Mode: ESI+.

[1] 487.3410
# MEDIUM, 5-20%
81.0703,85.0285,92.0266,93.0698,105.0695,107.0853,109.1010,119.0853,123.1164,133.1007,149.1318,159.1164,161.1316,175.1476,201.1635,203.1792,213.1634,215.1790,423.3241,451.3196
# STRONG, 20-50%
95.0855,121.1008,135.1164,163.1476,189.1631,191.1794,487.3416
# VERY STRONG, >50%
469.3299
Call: Ion formula C30H47O5+; adduct and structure open. May be an in-source fragment.
Peak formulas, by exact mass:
  487.3416: C30H47O5+ precursor
  469.3299: C30H45O4+ loss of H2O
  451.3196: C30H43O3+ loss of 2 H2O
  215.1790: C16H23+
  213.1634: C16H21+
  203.1792: C15H23+
  201.1635: C15H21+
  191.1794: C14H23+
  189.1631: C14H21+
  175.1476: C13H19+
  163.1476: C12H19+
  161.1316: C12H17+
  159.1164: C12H15+
  149.1318: C11H17+
  135.1164: C10H15+
  133.1007: C10H13+
  123.1164: C9H15+
  121.1008: C9H13+
  119.0853: C9H11+
  109.1010: C8H13+
  107.0853: C8H11+
  105.0695: C8H9+
  95.0855: C7H11+
  93.0698: C7H9+
  92.0266: C6H4O+•
  85.0285: C4H5O2+
  81.0703: C6H9+

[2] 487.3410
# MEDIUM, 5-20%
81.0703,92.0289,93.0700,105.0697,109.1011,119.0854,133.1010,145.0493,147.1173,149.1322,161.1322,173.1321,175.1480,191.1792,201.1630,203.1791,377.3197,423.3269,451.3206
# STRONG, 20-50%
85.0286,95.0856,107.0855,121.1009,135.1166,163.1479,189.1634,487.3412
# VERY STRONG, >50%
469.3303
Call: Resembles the [M+H]+ spectrum of Platanic acid (CC(=O)C1CCC2(C(=O)O)CCC3(C)C(CCC4C5(C)CCC(O)C(C)(C)C5CCC43C)C12, m/z 459.3469); the precursor differs by +CO. Formula C30H46O5, [M+H]+. The scaffold is a hypothesis.
Peak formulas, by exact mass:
  487.3412: C30H47O5+ precursor
  469.3303: C30H45O4+ loss of H2O
  451.3206: C30H43O3+ loss of 2 H2O
  423.3269: C29H43O2+ loss of CH2O2 + H2O
  377.3197: C28H41+
  203.1791: C15H23+
  201.1630: C15H21+
  191.1792: C14H23+
  189.1634: C14H21+
  175.1480: C13H19+
  173.1321: C13H17+
  163.1479: C12H19+
  161.1322: C12H17+
  149.1322: C11H17+
  147.1173: C11H15+
  135.1166: C10H15+
  133.1010: C10H13+
  121.1009: C9H13+
  119.0854: C9H11+
  109.1011: C8H13+
  107.0855: C8H11+
  105.0697: C8H9+
  95.0856: C7H11+
  93.0700: C7H9+
  81.0703: C6H9+

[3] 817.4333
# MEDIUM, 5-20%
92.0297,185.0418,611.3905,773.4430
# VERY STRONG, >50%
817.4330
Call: CC1CCC2(C(=O)OC3OC(CO)C(O)C(O)C3O)CCC3(C(=O)O)C(=CCC4C5(C)CCC(OC6OC(C)C(O)C(O)C6O)C(C)(C)C5CCC43C)C2C1C or a close isomer (C42H66O14, [M+Na]+). Class: Prenol lipids.
Possible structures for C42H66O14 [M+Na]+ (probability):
  CC1CCC2(C(=O)OC3OC(CO)C(O)C(O)C3O)CCC3(C(=O)O)C(=CCC4C5(C)CCC(OC6OC(C)C(O)C(O)C6O)C(C)(C)C5CCC43C)C2C1C 0.13
  CC1CCC2(C(=O)OC3OC(O)C(CO)C(O)C3O)CC3=CCC4C5(C)CCC(OC6OC(C)C(O)C(O)C6O)C(C)(C)C5CCC4(C)C3(C(=O)O)CC2C1C 0.09
  CC1CCC2(C(=O)O)CCC3(C(=O)OC4OC(CO)C(O)C(O)C4O)C(=CCC4C5(C)CCC(OC6OC(C)C(O)C(O)C6O)C(C)(C)C5CCC43C)C2C1C 0.05
  CC1CCC2(C(=O)O)CCC3(C(=O)O)C(=CCC4C5(C)CCC(OC6OC(CO)C(OC7OC(C)C(O)C(O)C7O)C(O)C6O)C(C)(C)C5CCC43C)C2C1C 0.04
  something else 0.69
Peak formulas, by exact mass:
  817.4330: C42H66NaO14+ precursor
  773.4430: C41H66NaO12+ loss of CO2
  611.3905: C35H56NaO7+
  185.0418: C6H10NaO5+

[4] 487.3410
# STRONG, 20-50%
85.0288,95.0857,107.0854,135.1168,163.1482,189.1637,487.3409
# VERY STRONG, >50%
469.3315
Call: Ion formula C30H47O5+; adduct and structure open. Class: Prenol lipids. May be an in-source fragment.
Peak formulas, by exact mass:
  487.3409: C30H47O5+ precursor
  469.3315: C30H45O4+ loss of H2O
  189.1637: C14H21+
  163.1482: C12H19+
  135.1168: C10H15+
  107.0854: C8H11+
  95.0857: C7H11+
  85.0288: C4H5O2+

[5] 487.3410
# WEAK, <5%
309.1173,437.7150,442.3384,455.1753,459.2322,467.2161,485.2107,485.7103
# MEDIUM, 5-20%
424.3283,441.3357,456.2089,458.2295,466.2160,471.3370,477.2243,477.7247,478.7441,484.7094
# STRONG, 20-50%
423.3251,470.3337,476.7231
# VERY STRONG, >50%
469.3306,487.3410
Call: Ion formula C30H47O5+; adduct and structure open. May be an in-source fragment.
Peak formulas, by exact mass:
  487.3410: C30H47O5+ precursor
  469.3306: C30H45O4+ loss of H2O
  441.3357: C29H45O3+ loss of CH2O2
  423.3251: C29H43O2+ loss of CH2O2 + H2O

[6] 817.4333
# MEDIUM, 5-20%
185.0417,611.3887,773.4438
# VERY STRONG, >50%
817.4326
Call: CC1CCC2(C(=O)OC3OC(CO)C(O)C(O)C3O)CCC3(C(=O)O)C(=CCC4C5(C)CCC(OC6OC(C)C(O)C(O)C6O)C(C)(C)C5CCC43C)C2C1C or a close isomer (C42H66O14, [M+Na]+). Class: Prenol lipids.
Possible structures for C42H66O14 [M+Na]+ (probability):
  CC1CCC2(C(=O)OC3OC(CO)C(O)C(O)C3O)CCC3(C(=O)O)C(=CCC4C5(C)CCC(OC6OC(C)C(O)C(O)C6O)C(C)(C)C5CCC43C)C2C1C 0.13
  CC1CCC2(C(=O)OC3OC(O)C(CO)C(O)C3O)CC3=CCC4C5(C)CCC(OC6OC(C)C(O)C(O)C6O)C(C)(C)C5CCC4(C)C3(C(=O)O)CC2C1C 0.09
  CC1CCC2(C(=O)O)CCC3(C(=O)OC4OC(CO)C(O)C(O)C4O)C(=CCC4C5(C)CCC(OC6OC(C)C(O)C(O)C6O)C(C)(C)C5CCC43C)C2C1C 0.05
  CC1CCC2(C(=O)O)CCC3(C(=O)O)C(=CCC4C5(C)CCC(OC6OC(CO)C(OC7OC(C)C(O)C(O)C7O)C(O)C6O)C(C)(C)C5CCC43C)C2C1C 0.04
  something else 0.69
Peak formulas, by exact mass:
  817.4326: C42H66NaO14+ precursor
  773.4438: C41H66NaO12+ loss of CO2
  185.0417: C6H10NaO5+

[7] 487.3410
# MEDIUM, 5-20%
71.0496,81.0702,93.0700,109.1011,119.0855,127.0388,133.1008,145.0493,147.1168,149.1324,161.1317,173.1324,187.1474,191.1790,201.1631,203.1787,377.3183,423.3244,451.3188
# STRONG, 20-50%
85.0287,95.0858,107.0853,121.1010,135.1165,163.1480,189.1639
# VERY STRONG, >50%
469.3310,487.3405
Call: Ion formula C30H47O5+; adduct and structure open. May be an in-source fragment.
Peak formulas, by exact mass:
  487.3405: C30H47O5+ precursor
  469.3310: C30H45O4+ loss of H2O
  203.1787: C15H23+
  201.1631: C15H21+
  191.1790: C14H23+
  189.1639: C14H21+
  187.1474: C14H19+
  173.1324: C13H17+
  163.1480: C12H19+
  161.1317: C12H17+
  149.1324: C11H17+
  147.1168: C11H15+
  145.0493: C6H9O4+
  135.1165: C10H15+
  133.1008: C10H13+
  127.0388: C6H7O3+
  121.1010: C9H13+
  119.0855: C9H11+
  109.1011: C8H13+
  107.0853: C8H11+
  95.0858: C7H11+
  93.0700: C7H9+
  85.0287: C4H5O2+
  81.0702: C6H9+
  71.0496: C4H7O+

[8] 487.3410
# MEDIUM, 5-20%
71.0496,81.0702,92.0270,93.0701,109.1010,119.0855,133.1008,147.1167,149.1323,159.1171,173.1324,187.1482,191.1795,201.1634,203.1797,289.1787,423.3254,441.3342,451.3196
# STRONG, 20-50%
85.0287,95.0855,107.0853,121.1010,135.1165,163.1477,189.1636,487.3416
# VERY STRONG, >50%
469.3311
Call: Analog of Platanic acid (CC(=O)C1CCC2(C(=O)O)CCC3(C)C(CCC4C5(C)CCC(O)C(C)(C)C5CCC43C)C12); mass difference +27.9949, +CO. So [M+H]+ of C30H46O5. The formula is firmer than the structure.
Peak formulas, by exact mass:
  487.3416: C30H47O5+ precursor
  469.3311: C30H45O4+ loss of H2O
  451.3196: C30H43O3+ loss of 2 H2O
  423.3254: C29H43O2+ loss of CH2O2 + H2O
  203.1797: C15H23+
  201.1634: C15H21+
  191.1795: C14H23+
  189.1636: C14H21+
  187.1482: C14H19+
  173.1324: C13H17+
  163.1477: C12H19+
  159.1171: C12H15+
  149.1323: C11H17+
  147.1167: C11H15+
  135.1165: C10H15+
  133.1008: C10H13+
  121.1010: C9H13+
  119.0855: C9H11+
  109.1010: C8H13+
  107.0853: C8H11+
  95.0855: C7H11+
  93.0701: C7H9+
  81.0702: C6H9+
